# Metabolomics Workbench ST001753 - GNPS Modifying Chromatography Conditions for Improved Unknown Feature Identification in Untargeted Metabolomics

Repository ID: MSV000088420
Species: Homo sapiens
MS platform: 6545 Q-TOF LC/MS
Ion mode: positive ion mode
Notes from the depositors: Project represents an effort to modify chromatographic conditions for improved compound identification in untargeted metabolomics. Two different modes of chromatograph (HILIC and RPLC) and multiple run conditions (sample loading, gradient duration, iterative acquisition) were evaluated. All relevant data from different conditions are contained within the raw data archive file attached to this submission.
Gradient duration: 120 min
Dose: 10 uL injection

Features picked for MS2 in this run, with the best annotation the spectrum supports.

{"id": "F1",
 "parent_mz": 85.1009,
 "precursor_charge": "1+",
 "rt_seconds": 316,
 "data": [[68.0238, 49], [65.0378, 16], [44.9791, 29], [43.0537, 100, "C3H7+ loss of C3H6"], [42.0340, 17], [41.0628, 5], [41.0386, 85, "C3H5+ loss of C3H8"]]}
Interpretation: Composition C6H13+; not identified further.

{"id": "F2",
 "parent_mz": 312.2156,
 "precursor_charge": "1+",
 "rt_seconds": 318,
 "data": [[312.2179, 18, "C17H30NO4+ (precursor)"], [278.1020, 5], [260.0918, 2], [253.1437, 6, "C14H21O4+ loss of C3H9N"], [250.1285, 3], [233.0818, 2], [232.0945, 5], [169.1228, 3], [151.1121, 7, "C10H15O+"], [144.1015, 3], [123.1160, 19, "C9H15+"], [107.0854, 6, "C8H11+"], [93.0708, 3], [91.0548, 3], [87.0330, 4], [86.0333, 3], [85.0291, 100, "C4H5O2+"], [81.0699, 5, "C6H9+"], [67.0542, 4, "C5H7+"], [60.0807, 9, "C3H10N+"]]}
Interpretation: [M+H]+ of CAR 10:2, C17H29NO4 (rule-based lipid annotation).

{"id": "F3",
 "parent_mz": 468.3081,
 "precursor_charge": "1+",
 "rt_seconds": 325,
 "data": [[468.3055, 33, "C22H47NO7P+ (precursor)"], [450.2942, 10], [184.0726, 100, "C5H15NO4P+"], [124.9983, 4], [104.1062, 46, "C5H14NO+"], [86.0956, 5, "C5H12N+"], [60.0799, 5, "C3H10N+"]]}
Interpretation: C22H47NO7P, seen as [M]+: LPC 14:0. Branching and the place of the chain on the backbone are not determined. Compound class: lysophosphatidylcholine.

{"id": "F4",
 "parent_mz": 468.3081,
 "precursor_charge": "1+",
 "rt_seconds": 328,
 "data": [[468.3094, 39, "C22H47NO7P+ (precursor)"], [450.2961, 9, "C22H45NO6P+ loss of H2O"], [327.2945, 5], [285.2446, 2], [184.1336, 2], [184.0733, 100, "C5H15NO4P+"], [147.1192, 2], [133.0870, 3], [124.9973, 2], [104.1071, 56, "C5H14NO+"], [89.0558, 3], [86.0966, 10, "C5H12N+"], [71.0869, 3], [58.0647, 4]]}
Interpretation: Fragments are those of a lysophosphatidylcholine. Mass fits LPC 14:0, C22H46NO7P, as [M+H]+.

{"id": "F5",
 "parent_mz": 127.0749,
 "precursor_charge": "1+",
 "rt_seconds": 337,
 "data": [[109.0651, 5, "C7H9O+ loss of H2O"], [85.0660, 2], [81.1099, 2], [81.0690, 100, "C6H9+ loss of CH2O2"], [79.0533, 15, "C6H7+ loss of CH4O2"], [57.0699, 6, "C4H9+ loss of C3H2O2"], [55.0534, 5, "C4H7+ loss of C3H4O2"], [53.0380, 6, "C4H5+ loss of C3H6O2"], [43.0541, 48, "C3H7+ loss of C4H4O2"], [43.0177, 18, "C2H3O+ loss of C5H8O"], [41.0380, 9, "C3H5+ loss of C4H6O2"]]}
Interpretation: Ion C7H11O2+, likely [M+H]+ of C7H10O2; structure open.

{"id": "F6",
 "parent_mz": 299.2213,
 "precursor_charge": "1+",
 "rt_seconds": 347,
 "data": [[271.1386, 5], [237.1142, 5], [158.1901, 7], [155.8814, 2], [155.0694, 51, "C8H11O3+"], [127.1630, 2], [127.0753, 24, "C7H11O2+"], [121.0968, 4], [111.0434, 8, "C6H7O2+"], [109.1035, 3], [109.0641, 85, "C7H9O+"], [85.0999, 16], [82.0727, 6], [81.1048, 3], [81.0695, 100, "C6H9+"], [71.0848, 87, "C5H11+"], [57.0700, 58, "C4H9+"]]}
Interpretation: Ion C17H31O4+, likely [M+H]+ of C17H30O4; structure open.
Structure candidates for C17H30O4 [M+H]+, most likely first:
- 0.07 2-(7-methyloctoxycarbonyl)cyclohexane-1-carboxylic acid, CC(C)CCCCCCOC(=O)C1CCCCC1C(=O)O (in silico)
- 0.05 Mono-isononyl-cyclohexane-1,2-dicarboxylate, CCCCC(C)CCCOC(=O)C1CCCCC1C(=O)O
- 0.88 other

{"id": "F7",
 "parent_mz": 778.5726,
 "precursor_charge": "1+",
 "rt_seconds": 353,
 "data": [[778.5749, 60, "C45H81NO7P+ (precursor)"], [760.5504, 6], [703.5757, 70, "C44H80O4P+ loss of CHNO3"], [637.5529, 43], [637.4472, 5], [510.2962, 17, "C27H45NO6P+"], [420.3216, 6, "C22H47NO4P+"], [418.3026, 10], [393.2969, 8], [392.2934, 53], [390.3050, 5], [389.3060, 16, "C25H41O3+"], [387.2888, 100, "C25H39O3+"], [386.2760, 24], [386.2359, 5], [385.2728, 15], [361.2748, 56, "C23H37O3+"], [359.2564, 11, "C23H35O3+"], [308.3005, 6], [186.0775, 10], [185.0797, 6], [184.0735, 68, "C5H15NO4P+"], [145.0999, 5], [95.0842, 7], [83.0488, 5, "C5H7O+"], [81.0700, 6, "C6H9+"], [57.0337, 7, "C3H5O+"], [44.0489, 16, "C2H6N+"]]}
Interpretation: Composition C45H81NO7P+; not identified further. Class: Glycerophospholipids.

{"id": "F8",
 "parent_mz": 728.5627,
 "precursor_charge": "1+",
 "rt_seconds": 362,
 "data": [[722.6168, 3], [710.5573, 4], [669.5098, 2], [588.5400, 3], [587.5415, 13, "C39H71O3+"], [486.3043, 3], [464.3123, 5, "C23H47NO6P+"], [462.2982, 3], [392.2917, 14, "C20H43NO4P+"], [390.2735, 2], [378.2638, 2], [365.2888, 2], [362.2762, 5], [339.2846, 9], [337.2748, 62, "C21H37O3+"], [307.3021, 4], [307.2838, 3], [270.2261, 3], [185.0776, 10], [184.0739, 100, "C5H15NO4P+"], [111.1161, 3], [107.0870, 2], [104.0984, 4], [98.9835, 2], [81.0684, 5], [76.0747, 4], [57.0693, 3], [44.0494, 13, "C2H6N+"]]}
Interpretation: Composition C41H79NO7P+; not identified further. Class: Glycerophospholipids.

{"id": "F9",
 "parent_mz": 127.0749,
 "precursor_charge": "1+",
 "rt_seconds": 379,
 "data": [[81.0708, 100, "C6H9+ loss of CH2O2"], [79.0545, 15, "C6H7+ loss of CH4O2"], [67.0533, 7, "C5H7+ loss of C2H4O2"], [57.0701, 6, "C4H9+ loss of C3H2O2"], [55.0556, 8], [53.0389, 3], [43.0551, 16, "C3H7+ loss of C4H4O2"], [43.0182, 4], [41.0393, 11, "C3H5+ loss of C4H6O2"]]}
Interpretation: Ion C7H11O2+, likely [M+H]+ of C7H10O2; structure open.

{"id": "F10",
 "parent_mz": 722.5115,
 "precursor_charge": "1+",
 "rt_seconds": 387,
 "data": [[722.5059, 21, "C41H73NO7P+ (precursor)"], [704.4938, 4], [581.4965, 16, "C39H65O3+"], [549.3359, 4], [540.4694, 4], [482.2690, 5, "C25H41NO6P+"], [364.2618, 42], [362.2432, 5, "C18H37NO4P+"], [361.2741, 16, "C23H37O3+"], [359.3207, 4], [359.2581, 100, "C23H35O3+"], [279.2694, 6, "C19H35O+"], [266.2800, 3], [256.1736, 3], [201.1590, 5], [201.1252, 6], [189.1627, 4], [187.1481, 4, "C14H19+"], [184.0736, 15, "C5H15NO4P+"], [159.1376, 5, "C9H19O2+"], [136.1196, 4], [115.0673, 4], [83.0790, 4], [81.0697, 8, "C6H9+"], [79.0523, 7], [71.0844, 5, "C5H11+"], [57.0695, 3], [44.0497, 17, "C2H6N+"]]}
Interpretation: Composition C41H73NO7P+; not identified further. Class: Glycerophospholipids.

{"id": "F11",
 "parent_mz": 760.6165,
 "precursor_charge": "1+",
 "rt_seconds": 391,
 "data": [[185.0761, 13], [184.0728, 100, "C5H15NO4P+"], [86.0964, 2]]}
Interpretation: ether phosphatidylcholine; PC O-35:1; C43H86NO7P; [M+H]+. Only the total of carbons and double bonds is known.

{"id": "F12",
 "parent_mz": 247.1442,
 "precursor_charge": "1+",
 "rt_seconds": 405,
 "data": [[229.0727, 8], [188.0709, 100, "C11H10NO2+ loss of C3H9N"], [170.0637, 21], [146.0614, 69], [145.9533, 4], [144.0808, 12, "C10H10N+"], [118.0650, 12, "C8H8N+ (*c1c[nH]c2ccccc12)"], [115.0541, 7], [86.0322, 15], [60.9873, 3], [60.0815, 39, "C3H10N+ protonated trimethylamine"]]}
Interpretation: Level 2: Hypaphorine | C14H18N2O2 | [M+H]+ | C[N+](C)(C)C(Cc1c[nH]c2ccccc12)C(=O)[O-]
